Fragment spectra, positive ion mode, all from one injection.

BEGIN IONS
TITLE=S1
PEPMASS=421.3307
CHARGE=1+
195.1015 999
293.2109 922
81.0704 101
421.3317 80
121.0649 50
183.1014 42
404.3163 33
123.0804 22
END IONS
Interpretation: Fragment formulas: 293.2109 C18H29O3+, 195.1015 C11H15O3+, 81.0704 C6H9+. Best ion formula, uncertain: C26H45O4+. Observed at 7.5 min.

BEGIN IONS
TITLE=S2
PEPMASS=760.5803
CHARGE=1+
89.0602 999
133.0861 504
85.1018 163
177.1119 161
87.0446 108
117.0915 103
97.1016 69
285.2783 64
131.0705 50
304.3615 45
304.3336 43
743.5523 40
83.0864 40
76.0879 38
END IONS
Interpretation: Peaks explained: 177.1119 C8H17O4+, 133.0861 C6H13O3+, 117.0915 C6H13O2+, 89.0602 C4H9O2+, 87.0446 C4H7O2+, 85.1018 C6H13+. Likely formula C38H78O13 ([M+NH4]+, ion C38H82NO13+). Class: Organooxygen compounds. Observed at 7.2 min.
Possible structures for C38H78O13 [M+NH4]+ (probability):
CCCCCCCCCCCCCCOCCOCCOCCOCCOCCOCCOCCOCCOCCOCCOCCOCCO 30%
not listed 70%

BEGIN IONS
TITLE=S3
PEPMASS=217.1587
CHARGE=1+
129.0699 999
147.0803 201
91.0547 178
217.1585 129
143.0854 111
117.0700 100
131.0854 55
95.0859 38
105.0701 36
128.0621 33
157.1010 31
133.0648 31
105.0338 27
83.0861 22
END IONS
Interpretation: Ion formula C15H21O+; adduct and structure open. Class: Cinnamaldehydes. Observed at 6.9 min.

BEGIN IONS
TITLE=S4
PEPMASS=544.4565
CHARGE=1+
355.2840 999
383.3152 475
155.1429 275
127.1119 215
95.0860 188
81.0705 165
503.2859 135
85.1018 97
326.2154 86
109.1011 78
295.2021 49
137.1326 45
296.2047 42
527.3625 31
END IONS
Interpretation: Assigned ions: 383.3152 C23H43O4+, 355.2840 C21H39O4+, 155.1429 C10H19O+, 127.1119 C8H15O+. Likely formula C31H58O6 ([M+NH4]+, ion C31H62NO6+). Class: Glycerolipids. Observed at 7.2 min.

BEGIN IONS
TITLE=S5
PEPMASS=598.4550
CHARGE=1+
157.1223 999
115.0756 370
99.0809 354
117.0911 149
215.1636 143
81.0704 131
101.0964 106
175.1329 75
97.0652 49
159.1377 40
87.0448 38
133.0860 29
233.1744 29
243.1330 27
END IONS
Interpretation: Assigned ions: 157.1223 C9H17O2+, 115.0756 C6H11O2+, 99.0809 C6H11O+. Likely formula C30H60O10 ([M+NH4]+, ion C30H64NO10+). Class: Organooxygen compounds. Observed at 6.6 min.
Possible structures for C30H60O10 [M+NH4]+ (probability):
C=CCOCC(C)OCC(C)OCC(C)OCC(C)OCC(C)OCC(C)OCC(C)OCC(C)OCC(C)O (in silico) 16%
C=CCOC(C)COC(C)COC(C)COC(C)COC(C)COC(C)COC(C)COC(C)COC(C)CO (in silico) 4%
1,5,9,13,17,21,25,29,33,37-decaoxacyclotetracontane, C1COCCCOCCCOCCCOCCCOCCCOCCCOCCCOCCCOCCCOC1 3%
not listed 77%

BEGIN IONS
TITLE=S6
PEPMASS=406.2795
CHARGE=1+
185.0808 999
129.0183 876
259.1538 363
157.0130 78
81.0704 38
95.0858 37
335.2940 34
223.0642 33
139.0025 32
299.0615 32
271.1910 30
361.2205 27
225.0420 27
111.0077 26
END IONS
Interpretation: Assigned ions: 259.1538 C13H23O5+, 185.0808 C9H13O4+, 157.0130 C6H5O5+, 129.0183 C5H5O4+. Likely formula C20H36O7 ([M+NH4]+, ion C20H40NO7+). Class: Carboxylic acids and derivatives. Observed at 6.8 min.
Possible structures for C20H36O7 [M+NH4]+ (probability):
CCCCCCOC(=O)C(O)(CC(=O)OCCCC)CC(=O)OCCCC 28%
CCCCCCOC(=O)CC(O)(CC(=O)OCCCC)C(=O)OCCCC (in silico) 15%
tributyl 2-ethoxypropane-1,2,3-tricarboxylate, CCCCOC(=O)CC(CC(=O)OCCCC)(OCC)C(=O)OCCCC 4%
not listed 53%

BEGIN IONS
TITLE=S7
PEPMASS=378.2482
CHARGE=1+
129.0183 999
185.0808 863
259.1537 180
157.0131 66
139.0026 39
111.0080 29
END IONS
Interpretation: Fragment formulas: 259.1537 C13H23O5+, 185.0808 C9H13O4+, 157.0131 C6H5O5+, 129.0183 C5H5O4+, 111.0080 C5H3O3+. C18H32O7, seen as [M+NH4]+. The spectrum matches Tributyl citrate, C(CCC)OC(=O)C(O)(CC(=O)OCCCC)CC(=O)OCCCC (MSI level 2). Compound class: Carboxylic acids and derivatives. Observed at 6.8 min.

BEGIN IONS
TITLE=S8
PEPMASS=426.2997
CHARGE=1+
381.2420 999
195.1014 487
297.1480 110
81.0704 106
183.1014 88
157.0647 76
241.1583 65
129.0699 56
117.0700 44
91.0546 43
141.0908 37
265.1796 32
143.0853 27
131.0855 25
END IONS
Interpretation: Fragment formulas: 381.2420 C25H33O3+, 297.1480 C19H21O3+, 195.1014 C11H15O3+, 81.0704 C6H9+. Ion formula C27H40NO3+; adduct and structure open. Observed at 7.4 min.

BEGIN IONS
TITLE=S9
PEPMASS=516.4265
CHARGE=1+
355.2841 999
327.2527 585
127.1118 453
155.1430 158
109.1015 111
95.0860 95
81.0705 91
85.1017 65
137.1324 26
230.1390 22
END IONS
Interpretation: Likely formula C29H54O6 ([M+NH4]+, ion C29H58NO6+). Class: Glycerolipids. Observed at 7.4 min.

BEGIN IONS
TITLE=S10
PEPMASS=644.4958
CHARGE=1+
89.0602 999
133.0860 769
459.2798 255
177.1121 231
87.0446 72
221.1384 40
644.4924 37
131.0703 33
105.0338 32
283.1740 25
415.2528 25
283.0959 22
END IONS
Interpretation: Fragments: 459.2798 C20H43O11+, 177.1121 C8H17O4+, 133.0860 C6H13O3+, 89.0602 C4H9O2+. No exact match. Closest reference: Polidocanol, CCCCCCCCCCCCOCCOCCOCCOCCOCCOCCOCCOCCOCCO ([M+NH4]+ 600.4681), shifted by +44.0262 (+C2H4O). 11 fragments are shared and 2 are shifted. Likely C32H66O11, observed as [M+NH4]+. Treat the relationship as a lead only. Observed at 6.8 min.

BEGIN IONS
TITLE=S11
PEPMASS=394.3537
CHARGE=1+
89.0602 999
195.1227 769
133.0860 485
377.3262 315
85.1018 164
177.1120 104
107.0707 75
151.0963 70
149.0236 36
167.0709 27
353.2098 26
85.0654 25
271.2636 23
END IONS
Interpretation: Fragment formulas: 377.3262 C21H45O5+, 195.1227 C8H19O5+, 85.1018 C6H13+. Likely formula C21H44O5 ([M+NH4]+, ion C21H48NO5+). Class: Organooxygen compounds. Observed at 7.1 min.
Possible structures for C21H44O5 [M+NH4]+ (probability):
2-[2-[2-(2-tridecoxyethoxy)ethoxy]ethoxy]ethanol, CCCCCCCCCCCCCOCCOCCOCCOCCO 13%
2-[2-[2-(2-tridecan-7-yloxyethoxy)ethoxy]ethoxy]ethanol, CCCCCCC(CCCCCC)OCCOCCOCCOCCO 6%
CCCCCCCCCCCC(C)OCCOCCOCCOCCO (in silico) 4%
not listed 77%

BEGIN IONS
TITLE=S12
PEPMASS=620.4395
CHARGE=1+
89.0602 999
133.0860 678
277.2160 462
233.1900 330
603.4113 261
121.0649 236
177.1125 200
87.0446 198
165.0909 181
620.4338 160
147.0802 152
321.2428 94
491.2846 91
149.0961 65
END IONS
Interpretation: Assigned ions: 603.4113 C32H59O10+, 277.2160 C18H29O2+, 233.1900 C16H25O+, 133.0860 C6H13O3+, 121.0649 C8H9O+, 89.0602 C4H9O2+. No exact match. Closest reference: Nonoxynol-9, CCCCCCCCCc1ccc(OCCOCCOCCOCCOCCOCCOCCOCCOCCO)cc1 ([M+NH4]+ 634.4525), shifted by -14.0157 (-CH2). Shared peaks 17, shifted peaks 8. Ion C32H62NO10+, neutral C32H58O10. Probably one CH2 fewer (demethylated form or lower homolog); the site is not known. Treat the relationship as a lead only. Observed at 6.7 min.

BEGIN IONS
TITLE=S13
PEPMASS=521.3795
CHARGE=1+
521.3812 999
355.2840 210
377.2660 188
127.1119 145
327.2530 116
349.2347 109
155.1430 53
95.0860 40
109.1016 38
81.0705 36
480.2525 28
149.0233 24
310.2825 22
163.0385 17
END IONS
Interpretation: Main product ions: 377.2660 C21H38NaO4+, 349.2347 C19H34NaO4+, 327.2530 C19H35O4+, 127.1119 C8H15O+. Likely formula C29H54O6 ([M+Na]+, ion C29H54NaO6+). Class: Glycerolipids. Observed at 7.5 min.

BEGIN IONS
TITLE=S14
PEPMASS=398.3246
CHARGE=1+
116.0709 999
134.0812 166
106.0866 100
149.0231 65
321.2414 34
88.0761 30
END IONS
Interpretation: Fragment formulas: 134.0812 C5H12NO3+, 116.0709 C5H10NO2+, 106.0866 C4H12NO2+. Ion formula C23H44NO4+; adduct and structure open. Observed at 7.3 min.

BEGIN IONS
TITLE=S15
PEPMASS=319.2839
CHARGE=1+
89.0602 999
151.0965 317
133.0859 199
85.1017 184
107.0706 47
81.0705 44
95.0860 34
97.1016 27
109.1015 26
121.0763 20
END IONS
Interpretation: Assigned ions: 151.0965 C6H15O4+, 107.0706 C4H11O3+, 85.1017 C6H13+. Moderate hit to Triethylene Glycol Monododecyl Ether, C(CCCCCCCCC)CCOCCOCCOCCO; C18H38O4 as [M+H]+. The formula is firmer than the structure. The spectrum does not place double bonds or branches. Observed at 7.0 min.

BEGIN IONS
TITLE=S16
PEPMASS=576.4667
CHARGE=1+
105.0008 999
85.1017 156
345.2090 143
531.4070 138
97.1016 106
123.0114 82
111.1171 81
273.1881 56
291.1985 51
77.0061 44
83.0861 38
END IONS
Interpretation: Fragment formulas: 531.4070 C30H59O5S+, 105.0008 C3H5O2S+, 97.1016 C7H13+, 85.1017 C6H13+. Likely formula C32H62O5S ([M+NH4]+, ion C32H66NO5S+). Class: Carboxylic acids and derivatives. Observed at 7.3 min.

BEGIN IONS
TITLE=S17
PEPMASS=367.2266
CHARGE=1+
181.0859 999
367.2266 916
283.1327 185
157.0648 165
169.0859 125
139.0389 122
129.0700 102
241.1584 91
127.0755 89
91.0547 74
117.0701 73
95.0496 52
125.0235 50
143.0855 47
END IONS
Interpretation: Fragments: 283.1327 C18H19O3+, 181.0859 C10H13O3+, 157.0648 C11H9O+. Ion formula C24H31O3+; adduct and structure open. Observed at 7.2 min.

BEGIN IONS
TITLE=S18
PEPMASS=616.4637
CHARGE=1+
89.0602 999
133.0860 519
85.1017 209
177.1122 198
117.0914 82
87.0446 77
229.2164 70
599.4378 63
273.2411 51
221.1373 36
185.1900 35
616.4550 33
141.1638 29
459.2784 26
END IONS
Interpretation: Assigned ions: 177.1122 C8H17O4+, 133.0860 C6H13O3+, 117.0914 C6H13O2+, 89.0602 C4H9O2+, 87.0446 C4H7O2+, 85.1017 C6H13+. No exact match. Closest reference: Polidocanol, CCCCCCCCCCCCOCCOCCOCCOCCOCCOCCOCCOCCOCCO ([M+NH4]+ 600.4681), shifted by +15.9949 (+O). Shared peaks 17, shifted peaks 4. Likely C30H62O11, observed as [M+NH4]+. Suggests an extra oxygen (hydroxylated or oxidized form). Treat the relationship as a lead only. Observed at 6.6 min.

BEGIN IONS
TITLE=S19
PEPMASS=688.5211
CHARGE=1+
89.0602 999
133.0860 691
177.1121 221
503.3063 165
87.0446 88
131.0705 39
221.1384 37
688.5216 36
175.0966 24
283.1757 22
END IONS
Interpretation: Fragment formulas: 503.3063 C22H47O12+, 177.1121 C8H17O4+, 133.0860 C6H13O3+, 89.0602 C4H9O2+. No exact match. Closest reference: Polidocanol, CCCCCCCCCCCCOCCOCCOCCOCCOCCOCCOCCOCCOCCO ([M+NH4]+ 600.4681), shifted by +88.0524 (+C4H8O2). 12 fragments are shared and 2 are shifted. Formula C34H70O12, [M+NH4]+. Treat the relationship as a lead only. Observed at 6.7 min.

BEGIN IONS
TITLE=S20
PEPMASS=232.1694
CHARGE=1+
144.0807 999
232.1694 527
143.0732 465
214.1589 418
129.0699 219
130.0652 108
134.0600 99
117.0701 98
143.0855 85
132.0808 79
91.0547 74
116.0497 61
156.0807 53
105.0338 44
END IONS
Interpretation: Assigned ions: 214.1589 C15H20N+, 144.0807 C10H10N+, 134.0600 C8H8NO+, 130.0652 C9H8N+, 129.0699 C10H9+, 117.0701 C9H9+. Ion formula C15H22NO+; adduct and structure open. Observed at 6.8 min.

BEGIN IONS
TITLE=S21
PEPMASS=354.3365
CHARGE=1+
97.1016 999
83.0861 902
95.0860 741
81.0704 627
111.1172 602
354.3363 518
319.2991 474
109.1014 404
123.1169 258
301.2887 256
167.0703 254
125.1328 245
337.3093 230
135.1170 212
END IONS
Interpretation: Main product ions: 319.2991 C22H39O+, 111.1172 C8H15+, 97.1016 C7H13+, 95.0860 C7H11+, 83.0861 C6H11+, 81.0704 C6H9+. Ion formula C22H44NO2+; adduct and structure open. Observed at 7.2 min.

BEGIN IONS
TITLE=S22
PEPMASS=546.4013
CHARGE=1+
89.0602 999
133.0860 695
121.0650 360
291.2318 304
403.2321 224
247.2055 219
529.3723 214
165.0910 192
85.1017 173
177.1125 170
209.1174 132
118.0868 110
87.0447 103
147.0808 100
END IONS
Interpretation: Peaks explained: 403.2321 C20H35O8+, 291.2318 C19H31O2+, 247.2055 C17H27O+, 121.0650 C8H9O+. Ion formula C29H56NO8+; adduct and structure open. Class: Benzene and substituted derivatives. Observed at 6.9 min.

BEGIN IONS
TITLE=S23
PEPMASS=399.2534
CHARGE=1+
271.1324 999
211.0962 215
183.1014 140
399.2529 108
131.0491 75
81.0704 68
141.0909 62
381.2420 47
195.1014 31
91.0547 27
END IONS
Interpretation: Peaks explained: 271.1324 C17H19O3+, 211.0962 C11H15O4+, 183.1014 C10H15O3+, 131.0491 C9H7O+. Ion formula C25H35O4+; adduct and structure open. Observed at 6.9 min.

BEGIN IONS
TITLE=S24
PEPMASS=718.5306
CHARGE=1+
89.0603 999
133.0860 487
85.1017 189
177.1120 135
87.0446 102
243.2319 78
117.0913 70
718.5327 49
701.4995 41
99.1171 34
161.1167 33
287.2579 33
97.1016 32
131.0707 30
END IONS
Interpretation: Assigned ions: 133.0860 C6H13O3+, 89.0603 C4H9O2+, 85.1017 C6H13+. Likely formula C35H72O13 ([M+NH4]+, ion C35H76NO13+). Class: Organooxygen compounds. Observed at 6.7 min.
Possible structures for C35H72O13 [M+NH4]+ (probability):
CCCCCCCCCCCOCCOCCOCCOCCOCCOCCOCCOCCOCCOCCOCCOCCO 48%
not listed 52%

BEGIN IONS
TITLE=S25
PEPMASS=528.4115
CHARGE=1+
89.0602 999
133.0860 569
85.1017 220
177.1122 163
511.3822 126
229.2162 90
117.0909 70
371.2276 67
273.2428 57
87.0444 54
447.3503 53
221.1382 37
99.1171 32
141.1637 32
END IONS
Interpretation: Likely formula C26H54O9 ([M+NH4]+, ion C26H58NO9+). Class: Organooxygen compounds. Observed at 6.7 min.
Possible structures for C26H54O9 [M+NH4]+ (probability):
CCCCCCCCCCOCCOCCOCCOCCOCCOCCOCCOCCO 46%
CC(C)CCCCCCCOCCOCCOCCOCCOCCOCCOCCOCCO 5%
not listed 49%

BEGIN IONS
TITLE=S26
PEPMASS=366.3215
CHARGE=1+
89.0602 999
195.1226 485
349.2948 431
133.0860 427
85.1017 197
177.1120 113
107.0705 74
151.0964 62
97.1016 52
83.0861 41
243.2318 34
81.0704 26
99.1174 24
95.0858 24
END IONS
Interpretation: Fragment formulas: 349.2948 C19H41O5+, 195.1226 C8H19O5+, 107.0705 C4H11O3+, 85.1017 C6H13+. Likely formula C19H40O5 ([M+NH4]+, ion C19H44NO5+). Class: Organooxygen compounds. Observed at 6.8 min.
Possible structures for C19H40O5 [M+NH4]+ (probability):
2-[2-[2-(2-undecoxyethoxy)ethoxy]ethoxy]ethanol, CCCCCCCCCCCOCCOCCOCCOCCO 49%
not listed 51%

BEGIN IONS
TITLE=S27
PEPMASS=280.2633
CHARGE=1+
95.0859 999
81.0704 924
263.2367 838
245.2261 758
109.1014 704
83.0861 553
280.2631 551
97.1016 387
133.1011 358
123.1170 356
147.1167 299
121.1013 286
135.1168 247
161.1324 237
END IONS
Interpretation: Assigned ions: 95.0859 C7H11+, 81.0704 C6H9+. Ion formula C18H34NO+; adduct and structure open. Class: Fatty Acyls. Observed at 7.0 min.

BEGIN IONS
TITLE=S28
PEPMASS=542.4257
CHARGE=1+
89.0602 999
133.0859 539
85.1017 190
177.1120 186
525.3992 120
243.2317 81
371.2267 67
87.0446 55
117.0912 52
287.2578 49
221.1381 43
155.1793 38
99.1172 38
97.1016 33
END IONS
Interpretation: Fragment formulas: 525.3992 C27H57O9+, 243.2317 C15H31O2+, 177.1120 C8H17O4+, 133.0859 C6H13O3+, 89.0602 C4H9O2+, 85.1017 C6H13+. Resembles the [M+NH4]+ spectrum of Polidocanol (CCCCCCCCCCCCOCCOCCOCCOCCOCCOCCOCCOCCOCCO, m/z 600.4681); the precursor differs by -C3H6O. (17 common, 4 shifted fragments) That gives C27H56O9 ([M+NH4]+). The link is tentative. Observed at 6.8 min.

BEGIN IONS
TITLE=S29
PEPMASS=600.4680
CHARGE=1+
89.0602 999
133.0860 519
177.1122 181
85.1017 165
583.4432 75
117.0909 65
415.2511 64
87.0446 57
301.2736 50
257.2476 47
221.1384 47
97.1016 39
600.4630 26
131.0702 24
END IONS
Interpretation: Fragment formulas: 177.1122 C8H17O4+, 133.0860 C6H13O3+, 89.0602 C4H9O2+. Likely formula C30H62O10 ([M+NH4]+, ion C30H66NO10+). Class: Organooxygen compounds. Observed at 6.9 min.
Possible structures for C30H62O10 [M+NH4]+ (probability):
CCCCCCCCCCOCC(C)OCC(C)OCCOCCOCCOCCOCCOCCOCCO 51%
Polidocanol, CCCCCCCCCCCCOCCOCCOCCOCCOCCOCCOCCOCCOCCO 3%
not listed 46%

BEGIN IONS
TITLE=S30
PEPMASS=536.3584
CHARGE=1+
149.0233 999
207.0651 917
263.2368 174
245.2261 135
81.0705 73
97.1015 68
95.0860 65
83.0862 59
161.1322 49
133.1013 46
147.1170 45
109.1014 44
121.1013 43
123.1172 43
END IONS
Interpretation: Assigned ions: 263.2368 C18H31O+, 245.2261 C18H29+, 207.0651 C11H11O4+, 149.0233 C8H5O3+, 97.1015 C7H13+, 81.0705 C6H9+. Likely formula C30H46O7 ([M+NH4]+, ion C30H50NO7+). Observed at 7.3 min.

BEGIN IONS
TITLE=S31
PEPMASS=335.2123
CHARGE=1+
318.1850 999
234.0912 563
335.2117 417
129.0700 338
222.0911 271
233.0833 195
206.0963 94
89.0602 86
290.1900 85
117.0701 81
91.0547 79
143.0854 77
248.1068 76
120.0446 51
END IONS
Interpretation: Fragment formulas: 318.1850 C22H24NO+, 234.0912 C16H12NO+. Ion formula C22H27N2O+; adduct and structure open. Observed at 6.7 min.

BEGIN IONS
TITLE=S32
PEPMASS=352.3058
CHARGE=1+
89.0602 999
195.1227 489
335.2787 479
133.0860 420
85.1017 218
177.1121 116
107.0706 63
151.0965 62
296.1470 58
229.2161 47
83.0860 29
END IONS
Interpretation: Fragments: 335.2787 C18H39O5+, 195.1227 C8H19O5+, 107.0706 C4H11O3+, 85.1017 C6H13+. Likely formula C18H38O5 ([M+NH4]+, ion C18H42NO5+). Class: Organooxygen compounds. Observed at 6.7 min.
Possible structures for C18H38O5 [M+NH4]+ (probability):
2-[2-[2-(2-decoxyethoxy)ethoxy]ethoxy]ethanol, CCCCCCCCCCOCCOCCOCCOCCO 37%
2-[2-[2-[2-(8-methylnonoxy)ethoxy]ethoxy]ethoxy]ethanol, CC(C)CCCCCCCOCCOCCOCCOCCO 5%
not listed 58%

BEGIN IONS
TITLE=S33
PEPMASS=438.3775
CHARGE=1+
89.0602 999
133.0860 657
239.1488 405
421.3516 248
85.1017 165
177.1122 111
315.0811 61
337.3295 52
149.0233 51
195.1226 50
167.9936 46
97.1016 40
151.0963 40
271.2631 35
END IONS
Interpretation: Fragments: 421.3516 C23H49O6+, 239.1488 C10H23O6+, 85.1017 C6H13+. Likely formula C23H48O6 ([M+NH4]+, ion C23H52NO6+). Class: Organooxygen compounds. Observed at 7.1 min.
Possible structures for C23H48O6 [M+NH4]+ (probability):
2-[2-[2-[2-(2-tridecoxyethoxy)ethoxy]ethoxy]ethoxy]ethanol, CCCCCCCCCCCCCOCCOCCOCCOCCOCCO 30%
not listed 70%

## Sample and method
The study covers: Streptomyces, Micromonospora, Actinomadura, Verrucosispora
Mass spectrometer: Q Exactive
Preparation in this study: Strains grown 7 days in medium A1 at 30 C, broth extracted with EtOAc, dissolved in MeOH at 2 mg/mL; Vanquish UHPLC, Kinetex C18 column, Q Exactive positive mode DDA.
Medium: medium A1
Material: bacterial culture crude extract
Extract: ethyl acetate
Method: Q Exactive, C18, positive mode
Strain: PTE-028
Time: 7 days
Study: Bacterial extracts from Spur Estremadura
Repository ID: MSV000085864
